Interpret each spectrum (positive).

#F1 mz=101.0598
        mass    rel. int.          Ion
     55.0545           40      C4H7+
     58.0654            5
     59.0493          100     C3H7O+
     60.0441            5
     68.9824            7
     74.0597           19
     83.0489           10     C5H7O+
     85.0283           11    C4H5O2+
     86.9925            5
    101.0595           93 C5H9O2+ (precursor)
Annotation?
Ion formula C5H9O2+; adduct and structure open. Class: Lactones. Confidence 0.92. Observed at 313 s.

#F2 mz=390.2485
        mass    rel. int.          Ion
     81.0698            5      C6H9+
    102.0913          100   C5H12NO+
    123.1168           17     C9H15+
    128.1073            5   C7H14NO+
    149.0232           10    C8H5O3+
    390.2482           77 C19H36NO7+ (precursor)
What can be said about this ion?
Ion formula probably C19H36NO7+. Confidence 0.83. Observed at 318 s.

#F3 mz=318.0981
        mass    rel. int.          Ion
    148.0038           21
    160.0034            4
    174.0190           23
    203.9936          100 C4H7NNaO5S+
    272.0930           15 C10H19NNaO4S+
    300.0857            5
    318.0975           30 C11H21NNaO6S+ (precursor)
Best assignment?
Likely formula C11H21NO6S ([M+Na]+, ion C11H21NNaO6S+). Class: Fatty Acyls. Confidence 1.00. Observed at 345 s.

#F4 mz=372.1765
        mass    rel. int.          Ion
     84.0446           33    C4H6NO+
     86.0962           35    C5H12N+
    102.0552           34   C4H8NO2+
    102.0909            8   C5H12NO+
    130.0500           35   C5H8NO3+
    141.0664            6  C6H9N2O2+
    148.0606          100  C5H10NO4+
    197.1275           62 C10H17N2O2+
    220.2128            6
    225.1241           15 C11H17N2O3+
    235.9126            5
    244.1844            5
    301.3682            6
    320.1517            5
    329.8989            5
    340.9232            5
Which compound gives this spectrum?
Likely formula C16H25N3O7 ([M+H]+, ion C16H26N3O7+). Class: Polypeptides. Confidence 0.92. Observed at 353 s.
Possible structures (probability): CC(C)CC(NC(=O)C1CCC(=O)N1)C(=O)NC(CCC(=O)O)C(=O)O as [M+H]+ (in silico): 0.15 | Glu-Leu-Glu, CC(C)CC(NC(=O)C(N)CCC(=O)O)C(=O)NC(CCC(=O)O)C(=O)O as [M+H-H2O]+: 0.10 | none of these: 0.75

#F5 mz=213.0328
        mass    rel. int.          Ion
     65.0389            2      C5H5+
     83.0215            2
     84.9595            3
     88.0759            2
     92.0495            6     C6H6N+
    104.0490            1     C7H6N+
    110.0596            1    C6H8NO+
    131.0603           12    C8H7N2+
    133.0760            1    C8H9N2+
    141.0003            2   C6H5O2S+
    146.0472            2  C8H6N2O+•
    147.0553           12   C8H7N2O+
    147.0820            1
    151.0319            4   C7H7N2S+
    158.0269            1  C6H8NO2S+
    168.9753            2
    170.9633            1
    180.9481            1
    182.9904            1
    198.9900            3
    213.0328          100 C8H9N2O3S+ (precursor)
What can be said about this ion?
Ion formula probably C8H9N2O3S+. Confidence 0.81. Observed at 360 s.
Possible structures for C8H8N2O3S [M+H]+ (probability): 1-methylbenzimidazole-2-sulfonic acid, Cn1c(S(=O)(=O)O)nc2ccccc21: 0.10 | none of these: 0.90

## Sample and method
Organism: Mus musculus
Mass spectrometer: Q Exactive HF
Sample metadata: material: pancreatic islets
Dataset: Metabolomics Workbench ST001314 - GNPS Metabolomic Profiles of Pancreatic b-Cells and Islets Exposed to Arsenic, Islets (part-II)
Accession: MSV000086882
